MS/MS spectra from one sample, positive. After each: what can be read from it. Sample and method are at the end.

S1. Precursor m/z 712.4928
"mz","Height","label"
"135.1193","0.03",""
"237.2193","0.03",""
"247.2451","0.04",""
"259.2450","0.10",""
"264.2702","0.06",""
"272.2583","0.17","C16H34NO2+"
"276.2692","1.00","C19H34N+"
"277.2715","0.19",""
"282.2792","0.05","C18H36NO+"
"294.2779","0.08",""
"311.2606","0.03",""
"312.2593","0.03",""
"338.3057","0.08","C21H40NO2+"
"368.3201","0.11",""
"518.4895","0.03",""
"530.4943","0.26","C35H64NO2+ (C4H7O6P lost)"
"531.4980","0.12",""
"532.5076","0.08","C35H66NO2+ (C4H5O6P lost)"
"536.5015","0.18","C34H66NO3+ (C5H5O5P lost)"
"548.5070","0.06",""
"554.5192","0.04",""
"571.4736","0.35","C37H63O4+ (C2H8NO4P lost)"
"572.4749","0.14",""
"573.4877","0.04",""
"575.5044","0.22","C37H67O4+ (C2H4NO4P lost)"
"576.5009","0.05","C36H66NO4+ (C3H5O4P lost)"
"709.5875","0.07",""
"710.5553","0.13",""
Identity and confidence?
[M+H]+ of PE 34:4, C39H70NO8P (rule-based lipid annotation). Observed at 10.2 min.

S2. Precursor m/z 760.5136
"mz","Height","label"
"95.0851","0.02",""
"109.1019","0.02",""
"120.9658","0.03",""
"121.1013","0.02",""
"123.1163","0.03",""
"164.0087","0.05",""
"184.0738","0.80",""
"185.0771","0.11",""
"239.2365","0.04","C16H31O+"
"263.2362","0.07","C18H31O+"
"313.2725","0.04","C19H37O3+"
"326.2701","0.02",""
"337.2735","0.05","C21H37O3+"
"339.2871","0.02",""
"350.2697","0.06","C21H36NO3+"
"351.2714","0.01",""
"393.2318","0.02",""
"575.5042","1.00","C37H67O4+ (C3H8NO6P lost)"
"576.5081","0.41",""
"577.5082","0.09",""
"578.5127","0.02",""
"601.5196","0.03",""
"617.4577","0.03",""
"623.5018","0.03",""
"757.5510","0.08",""
"758.0206","0.02",""
"758.4886","0.02",""
"758.5367","0.02",""
Best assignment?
[M+H]+ of PS 34:2, C40H74NO10P (rule-based lipid annotation). Observed at 9.8 min.

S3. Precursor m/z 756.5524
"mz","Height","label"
"109.1050","0.01",""
"125.0002","0.01",""
"184.0741","1.00","C5H15NO4P+"
"185.0758","0.06",""
"239.2418","0.01",""
"263.2378","0.03",""
"313.2737","0.03",""
"337.2734","0.02",""
"350.2717","0.02",""
"575.5055","0.41","C37H67O4+ (C5H12NO4P lost)"
"576.5087","0.12",""
"577.5129","0.01",""
"601.5120","0.01",""
"617.5148","0.02",""
"756.5515","0.10","C42H79NO8P+ precursor"
Which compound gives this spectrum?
[M+H]+ of PC 34:3, C42H78NO8P (rule-based lipid annotation). Observed at 10.0 min.

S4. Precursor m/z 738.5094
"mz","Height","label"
"93.0712","0.01",""
"95.0856","0.02",""
"107.0852","0.02",""
"109.1009","0.03",""
"121.1008","0.03",""
"123.1166","0.02",""
"135.1163","0.02",""
"137.1341","0.02",""
"147.1162","0.01",""
"149.1337","0.02",""
"161.1322","0.02",""
"184.0731","0.03",""
"261.2217","0.03",""
"263.2370","0.05","C18H31O+"
"265.2508","0.01",""
"304.2642","0.03",""
"306.2796","0.05","C20H36NO+"
"335.2582","0.03",""
"337.2732","0.04",""
"339.2890","0.01",""
"597.4880","1.00","C39H65O4+ (C2H8NO4P lost)"
"598.4903","0.47",""
"599.4958","0.13",""
"600.4988","0.02",""
"601.5206","0.36","C39H69O4+ (C2H4NO4P lost)"
"602.5206","0.10",""
"735.5970","0.03",""
"738.4986","0.02","C41H73NO8P+ precursor"
Best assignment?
Fragments are those of a phosphatidylethanolamine. Mass fits PE 36:5, C41H72NO8P, as [M+H]+. Observed at 10.1 min.

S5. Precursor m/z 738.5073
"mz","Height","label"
"81.0695","0.02",""
"93.0695","0.03",""
"95.0856","0.03",""
"107.0857","0.03",""
"109.1013","0.02",""
"119.0857","0.01",""
"121.1014","0.03",""
"123.1165","0.02",""
"133.1017","0.01",""
"135.1173","0.02",""
"137.1322","0.01",""
"149.1324","0.01",""
"161.1321","0.02",""
"163.1488","0.07","C12H19+"
"243.2117","0.02",""
"245.2259","0.01",""
"261.2226","0.01",""
"263.2373","0.06","C18H31O+"
"304.2633","0.04",""
"306.2804","0.04",""
"335.2596","0.04",""
"337.2746","0.14","C21H37O3+"
"338.2772","0.03",""
"597.4885","1.00","C39H65O4+ (C2H8NO4P lost)"
"598.4915","0.45",""
"599.4951","0.09",""
"601.5187","0.04",""
"602.5240","0.01",""
Identity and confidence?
Level 3: PE 36:5 | C41H72NO8P | [M+H]+. Observed at 10.2 min.

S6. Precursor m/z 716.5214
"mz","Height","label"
"121.1007","0.06","C9H13+"
"135.1202","0.07",""
"184.0746","0.10",""
"265.2567","0.06",""
"308.2945","0.05","C20H38NO+"
"313.2796","0.07",""
"573.4867","0.24","C37H65O4+ (C2H10NO4P lost)"
"574.4931","0.08",""
"575.5029","1.00","C37H67O4+ (C2H8NO4P lost)"
"576.5061","0.51",""
"577.5065","0.06",""
"597.4171","0.11","C33H60NO6P+•"
"598.4134","0.10","C37H59O4P+•"
What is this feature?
The ion is C39H75NO8P+. Class: Glycerophospholipids. Observed at 9.2 min.

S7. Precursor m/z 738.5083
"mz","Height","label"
"81.0699","0.02",""
"93.0696","0.01",""
"95.0854","0.02",""
"107.0849","0.02",""
"109.1014","0.02",""
"121.1019","0.03",""
"123.1174","0.03",""
"133.1026","0.02",""
"135.1165","0.02",""
"147.1192","0.01",""
"149.1336","0.02",""
"161.1328","0.02",""
"163.1474","0.01",""
"175.1487","0.01",""
"245.2259","0.02",""
"261.2199","0.02",""
"263.2383","0.05",""
"304.2626","0.03",""
"306.2788","0.04","C20H36NO+"
"335.2573","0.02",""
"337.2743","0.05","C21H37O3+"
"597.4876","1.00","C39H65O4+ (C2H8NO4P lost)"
"598.4907","0.43",""
"599.4961","0.10",""
"600.4976","0.02",""
"601.5206","0.11","C39H69O4+ (C2H4NO4P lost)"
"602.5261","0.03",""
"738.5087","0.02","C41H73NO8P+ precursor"
Identity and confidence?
phosphatidylethanolamine; PE 36:5; C41H72NO8P; [M+H]+. Observed at 10.1 min.

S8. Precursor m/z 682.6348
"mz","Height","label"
"60.0447","0.03",""
"97.1011","0.03",""
"109.1000","0.04",""
"121.1031","0.04",""
"123.1167","0.03",""
"133.1018","0.03",""
"147.1169","0.04",""
"245.2278","0.09",""
"250.2538","0.06","C17H32N+"
"262.2531","0.48","C18H32N+"
"263.2413","0.17",""
"264.2396","0.03",""
"268.2652","0.05",""
"280.2636","0.75","C18H34NO+"
"281.2665","0.12",""
"298.2758","0.44",""
"299.2790","0.08",""
"316.2841","0.09","C18H38NO3+"
"366.3753","0.04",""
"384.3852","0.09","C24H50NO2+"
"545.4615","0.04",""
"628.5963","0.04",""
"646.6144","0.27","C42H80NO3+ (2 H2O lost)"
"647.6118","0.12",""
"664.6238","1.00","C42H82NO4+ (H2O lost)"
"665.6304","0.59",""
"666.6300","0.13",""
"682.6344","0.21","C42H84NO5+ precursor"
What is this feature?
Ion C42H84NO5+, likely [M+H]+ of C42H83NO5; structure open. Class: Sphingolipids. Observed at 10.0 min.

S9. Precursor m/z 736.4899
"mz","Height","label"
"93.0698","0.04",""
"95.0869","0.04",""
"109.1030","0.05",""
"121.1016","0.08","C9H13+"
"123.1146","0.04",""
"135.1169","0.04",""
"149.1310","0.04",""
"161.1321","0.04","C12H17+"
"163.1521","0.08",""
"164.0085","0.06",""
"261.2210","0.05","C18H29O+"
"263.2372","0.03",""
"304.2619","0.06",""
"306.2787","0.09","C20H36NO+"
"335.2571","0.14","C21H35O3+"
"336.2601","0.04",""
"337.2733","0.08","C21H37O3+"
"339.2896","0.05","C21H39O3+"
"472.3675","0.04",""
"498.3787","0.07",""
"575.4999","0.06",""
"595.4715","1.00","C39H63O4+ (C2H8NO4P lost)"
"596.4751","0.49",""
"597.4836","0.14",""
"598.4945","0.03",""
"599.5056","0.09","C39H67O4+ (C2H4NO4P lost)"
"601.5167","0.47","C39H69O4+ (C2H2NO4P lost)"
"734.5975","0.23",""
Identity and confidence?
phosphatidylethanolamine; PE 36:6; C41H70NO8P; [M+H]+. Observed at 9.8 min.

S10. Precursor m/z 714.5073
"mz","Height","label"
"81.0697","0.02",""
"95.0865","0.04","C7H11+"
"107.0866","0.01",""
"109.0998","0.02",""
"121.0985","0.02",""
"123.1137","0.02",""
"135.1165","0.02",""
"137.1318","0.02",""
"149.1329","0.01",""
"161.1324","0.01",""
"219.2103","0.03",""
"237.2249","0.06",""
"239.2360","0.02",""
"263.2382","0.04",""
"280.2662","0.02",""
"306.2790","0.03",""
"311.2582","0.04",""
"337.2741","0.04",""
"383.3179","0.01",""
"548.4789","0.01",""
"571.4724","0.02",""
"573.4885","1.00","C37H65O4+ (C2H8NO4P lost)"
"574.4911","0.35",""
"575.4972","0.11",""
"576.5074","0.03",""
"621.4799","0.01",""
"653.4767","0.01",""
"714.4993","0.03","C39H73NO8P+ precursor"
Which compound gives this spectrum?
Level 3: PE 34:3 | C39H72NO8P | [M+H]+. Observed at 10.6 min.

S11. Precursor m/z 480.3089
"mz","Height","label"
"96.0889","0.02",""
"97.1003","0.03",""
"98.9811","0.03",""
"109.1030","0.02",""
"111.1156","0.03",""
"121.1018","0.02",""
"123.1177","0.02",""
"124.9361","0.03",""
"135.1167","0.03",""
"149.1338","0.03",""
"155.0102","0.07","C3H8O5P+"
"173.0210","0.04",""
"216.0639","0.03",""
"265.2541","0.08",""
"308.2948","0.17","C20H38NO+ (C3H9O6P lost)"
"309.2991","0.06",""
"313.2725","0.04","C19H37O3+ (C4H10NO4P lost)"
"339.2902","1.00","C21H39O3+ (C2H8NO4P lost)"
"340.2934","0.31",""
"341.2932","0.04",""
"461.2041","0.10",""
Which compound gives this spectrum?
[M+H]+ of LPE 18:1, C23H46NO7P (rule-based lipid annotation). Observed at 7.2 min.

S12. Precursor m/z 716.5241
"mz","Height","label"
"109.1017","0.03",""
"123.1177","0.03",""
"135.1165","0.03",""
"137.1351","0.03",""
"233.2244","0.03",""
"239.2379","0.07","C16H31O+"
"245.2256","0.05","C18H29+"
"250.2516","0.05",""
"262.2536","0.62","C18H32N+"
"263.2527","0.15",""
"264.2604","0.03",""
"272.2559","0.04",""
"280.2648","0.07","C18H34NO+"
"306.2817","0.04",""
"313.2738","0.03",""
"337.2780","0.03",""
"451.3367","0.03",""
"504.4815","0.04",""
"516.4792","0.15","C34H62NO2+"
"517.4850","0.06",""
"518.4925","0.05","C34H64NO2+ (C5H11O6P lost)"
"519.5017","0.03",""
"534.4883","0.14","C34H64NO3+ (C5H11O5P lost)"
"535.4921","0.06",""
"575.5046","1.00","C37H67O4+ (C2H8NO4P lost)"
"576.5071","0.41",""
"577.5130","0.07",""
"696.5370","0.07",""
What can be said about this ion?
[M+H]+ of PE 34:2, C39H74NO8P (rule-based lipid annotation). Only the total of carbons and double bonds is known. Observed at 9.9 min.

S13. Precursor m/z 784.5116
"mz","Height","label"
"86.0957","0.02",""
"93.0713","0.02",""
"95.0876","0.03",""
"97.0996","0.02",""
"121.1005","0.02",""
"125.0004","0.02",""
"173.1357","0.02",""
"184.0739","1.00",""
"185.0773","0.10",""
"186.0803","0.02",""
"189.1631","0.02",""
"243.2110","0.02",""
"245.2254","0.02",""
"263.2352","0.03",""
"265.2583","0.02",""
"335.2607","0.02",""
"337.2724","0.03",""
"339.2920","0.12","C24H37N+•"
"340.2974","0.02",""
"352.2875","0.04",""
"599.5061","0.70","C39H67O4+ (C3H8NO6P lost)"
"600.5085","0.26",""
"601.5143","0.06",""
"602.5155","0.02",""
"781.5551","0.08",""
"782.5626","0.03",""
What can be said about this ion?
Lipid: PS 36:4 (C42H74NO10P, [M+H]+). Only the total of carbons and double bonds is known. Observed at 9.1 min.

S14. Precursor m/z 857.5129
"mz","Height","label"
"239.2386","0.01",""
"265.0101","0.01",""
"283.0195","1.00","C6H13NaO9P+"
"284.0235","0.06",""
"285.0240","0.02",""
"301.0329","0.01",""
"415.2229","0.01",""
"575.5048","0.20","C37H67O4+"
"576.5061","0.09",""
"577.5113","0.03",""
"597.4902","0.07","C39H65O4+"
"598.4879","0.03",""
"615.5002","0.01",""
"857.5163","0.33","C43H79NaO13P+ precursor"
What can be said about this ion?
Ion C43H79NaO13P+, likely [M+Na]+ of C43H79O13P; structure open. Class: Glycerophospholipids. Observed at 10.1 min.

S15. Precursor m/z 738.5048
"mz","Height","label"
"120.9662","0.31",""
"145.9988","0.09",""
"161.1370","0.05",""
"164.0090","1.00","C2H8NNaO4P+"
"165.0130","0.05",""
"182.0175","0.07",""
"184.0734","0.06",""
"304.2643","0.08","C20H34NO+"
"306.2791","0.22","C20H36NO+"
"307.2780","0.05",""
"337.2771","0.13","C24H35N+•"
"339.2935","0.10","C24H37N+•"
"393.3069","0.05",""
"415.2210","0.08","C19H37NaO6P+"
"439.2219","0.07","C21H37NaO6P+"
"575.5024","0.61",""
"576.5092","0.35",""
"597.4881","0.86",""
"598.4929","0.26",""
"599.5004","0.52","C37H68NaO4+ (C2H6NO4P lost)"
"600.5048","0.15",""
"601.5211","0.12",""
"622.0229","0.05",""
"695.4652","0.46","C37H69NaO8P+ (C2H5N lost)"
"696.4714","0.19",""
"697.4711","0.09",""
"735.5890","0.09",""
"738.5060","0.76","C39H74NNaO8P+ precursor"
What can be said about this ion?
The ion is C39H74NNaO8P+. Class: Glycerophospholipids. Observed at 9.3 min.

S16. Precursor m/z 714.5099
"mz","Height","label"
"81.0700","0.02",""
"95.0864","0.02",""
"123.1204","0.03",""
"135.1161","0.05","C10H15+"
"146.0278","0.02",""
"149.1315","0.03",""
"151.1518","0.02",""
"237.2231","0.06",""
"263.2384","0.07",""
"306.2829","0.05",""
"311.2616","0.06",""
"337.2741","0.05","C21H37O3+"
"548.4781","0.03",""
"570.4575","0.02",""
"573.4877","1.00","C37H65O4+ (C2H8NO4P lost)"
"574.4909","0.47",""
"575.4979","0.18",""
"576.5091","0.05",""
"577.5231","0.04",""
"599.5001","0.02",""
"711.4531","0.02",""
"712.4868","0.02",""
Annotation?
Fragments are those of a phosphatidylethanolamine. Mass fits PE 34:3, C39H72NO8P, as [M+H]+. Observed at 10.6 min.

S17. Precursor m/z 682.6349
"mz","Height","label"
"133.1044","0.03",""
"147.1176","0.04","C11H15+"
"211.2087","0.04",""
"233.2218","0.04",""
"245.2287","0.09",""
"250.2518","0.04",""
"262.2536","0.58","C18H32N+"
"263.2406","0.17",""
"280.2638","0.73","C18H34NO+"
"281.2665","0.14",""
"285.2415","0.05","C17H33O3+"
"298.2750","0.40","C18H36NO2+"
"299.2793","0.08",""
"316.2829","0.10",""
"317.2895","0.04",""
"384.3846","0.09","C24H50NO2+"
"426.3942","0.04","C26H52NO3+"
"480.4326","0.03",""
"545.4556","0.20",""
"546.4636","0.07",""
"629.6037","0.04",""
"646.6166","0.26",""
"647.6207","0.16",""
"664.6241","1.00","C42H82NO4+ (H2O lost)"
"665.6274","0.53",""
"666.6255","0.08",""
"679.4561","0.07",""
"682.6318","0.21","C42H84NO5+ precursor"
What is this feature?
Ion C42H84NO5+, likely [M+H]+ of C42H83NO5; structure open. Class: Sphingolipids. Observed at 10.0 min.

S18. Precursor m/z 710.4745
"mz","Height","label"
"81.0694","0.06","C6H9+"
"93.0706","0.06","C7H9+"
"95.0869","0.06",""
"133.1013","0.05","C10H13+"
"135.1178","0.05","C10H15+"
"236.1491","0.05","C10H22NO5+"
"263.2359","0.10","C18H31O+"
"337.2715","0.10",""
"569.3932","0.06",""
"569.4590","1.00","C37H61O4+ (C2H8NO4P lost)"
"570.4601","0.50",""
"571.4680","0.08",""
"573.4824","0.13",""
"575.5049","0.52","C37H67O4+ (C2H2NO4P lost)"
"707.4996","0.05",""
"708.4909","0.07",""
"708.5757","0.35",""
Which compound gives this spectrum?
Fragments are those of a phosphatidylethanolamine. Mass fits PE 34:5, C39H68NO8P, as [M+H]+. Observed at 9.6 min.

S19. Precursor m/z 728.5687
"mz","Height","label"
"96.0809","0.02",""
"133.1011","0.02",""
"247.2428","0.03",""
"259.2431","0.15","C19H31+"
"260.2462","0.03",""
"264.2703","0.03",""
"272.2585","0.17","C16H34NO2+"
"273.2637","0.03",""
"276.2692","1.00","C19H34N+"
"277.2718","0.22",""
"278.2766","0.03",""
"294.2796","0.14","C19H36NO+"
"295.2847","0.02",""
"310.2751","0.04",""
"338.3062","0.05","C21H40NO2+"
"350.3051","0.04","C22H40NO2+"
"368.3170","0.15","C22H42NO3+"
"369.3213","0.04",""
"518.4939","0.04",""
"530.4934","0.30","C35H64NO2+ (C6H14O7 lost)"
"531.4973","0.11",""
"532.5075","0.09","C35H66NO2+ (C6H12O7 lost)"
"533.5121","0.03",""
"548.5043","0.20","C35H66NO3+ (C6H12O6 lost)"
"549.5079","0.08",""
"550.5096","0.02",""
"710.5575","0.13","C41H76NO8+ (H2O lost)"
"711.5605","0.06",""
Best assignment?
Lipid HexCer 35:2;O3 (C41H77NO9, [M+H]+); chains and positions are not fixed. Observed at 10.1 min.

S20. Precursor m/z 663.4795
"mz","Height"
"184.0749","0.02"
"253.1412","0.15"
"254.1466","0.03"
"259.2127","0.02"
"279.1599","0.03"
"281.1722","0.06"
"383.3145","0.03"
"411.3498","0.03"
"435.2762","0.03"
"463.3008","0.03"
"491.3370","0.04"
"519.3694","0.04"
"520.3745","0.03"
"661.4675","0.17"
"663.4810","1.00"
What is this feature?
No confident match or formula. Observed at 10.4 min.

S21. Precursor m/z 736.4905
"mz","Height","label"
"93.0732","0.06",""
"95.0856","0.10","C7H11+"
"107.0870","0.07",""
"109.1011","0.06","C8H13+"
"120.9664","0.09",""
"121.1022","0.09","C9H13+"
"164.0100","0.13","C4H7NO4P+"
"263.2386","0.10",""
"302.2512","0.05",""
"304.2618","0.06",""
"306.2822","0.10",""
"335.2599","0.20",""
"337.2725","0.08","C21H37O3+"
"472.3626","0.07",""
"498.3775","0.13",""
"499.3790","0.07","C32H51O4+"
"549.4845","0.08",""
"575.5010","0.13","C37H67O4+ (C4H4NO4P lost)"
"576.5127","0.08","C40H66NO+ (CH5O7P lost)"
"595.4747","1.00","C39H63O4+ (C2H8NO4P lost)"
"596.4756","0.43",""
"597.4863","0.24","C39H65O4+ (C2H6NO4P lost)"
"599.5073","0.19",""
"601.4584","0.07","C34H66O6P+ (C7H5NO2 lost)"
"601.5195","0.96","C39H69O4+ (C2H2NO4P lost)"
"695.4684","0.14",""
"733.5455","0.05",""
"734.5904","0.48",""
What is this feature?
PE 36:6, C41H70NO8P, [M+H]+; phosphatidylethanolamine by its class-specific fragments. Observed at 9.8 min.

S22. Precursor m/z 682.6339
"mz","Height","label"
"107.0860","0.04",""
"121.1015","0.05","C9H13+"
"149.1340","0.03",""
"161.1308","0.05",""
"211.2050","0.03",""
"245.2268","0.13","C18H29+"
"250.2519","0.05","C17H32N+"
"262.2538","0.49","C18H32N+"
"263.2459","0.11",""
"264.2374","0.04",""
"280.2638","0.63","C18H34NO+"
"281.2675","0.13",""
"285.2519","0.04",""
"298.2746","0.28","C18H36NO2+"
"299.2768","0.09",""
"316.2838","0.08","C18H38NO3+"
"384.3802","0.06",""
"545.4573","0.39",""
"546.4664","0.05",""
"616.5983","0.04",""
"646.6140","0.24","C42H80NO3+ (2 H2O lost)"
"647.6118","0.10",""
"664.6240","1.00","C42H82NO4+ (H2O lost)"
"665.6295","0.36",""
"666.6260","0.07",""
"679.4596","0.06",""
"680.4684","0.04",""
"682.6323","0.22","C42H84NO5+ precursor"
Best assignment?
Ion C42H84NO5+, likely [M+H]+ of C42H83NO5; structure open. Class: Sphingolipids. Observed at 10.0 min.

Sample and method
Source given for the study: food fermentation metagenome
Instrument: maXis
Study design: Untargeted LC-MS/MS metabolomics of a plate of fermented food samples (pickles, yogurt, tempeh, miso, bread, chocolate, salami and others) from the Global FoodOmics project. Samples are ethanol extracts with no designed treatment comparison; foods differ by type.
Preparation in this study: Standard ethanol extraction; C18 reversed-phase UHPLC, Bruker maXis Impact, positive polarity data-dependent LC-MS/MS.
Sample: method: maXis Impact, C18 RP-UHPLC, positive mode LC-MS/MS; extract: ethanol; material: Tempeh_fermented_legume_product; food description: cooked chickpea/sunflower seed tempeh
Data set: GFOP - Food - Plate4 fermented
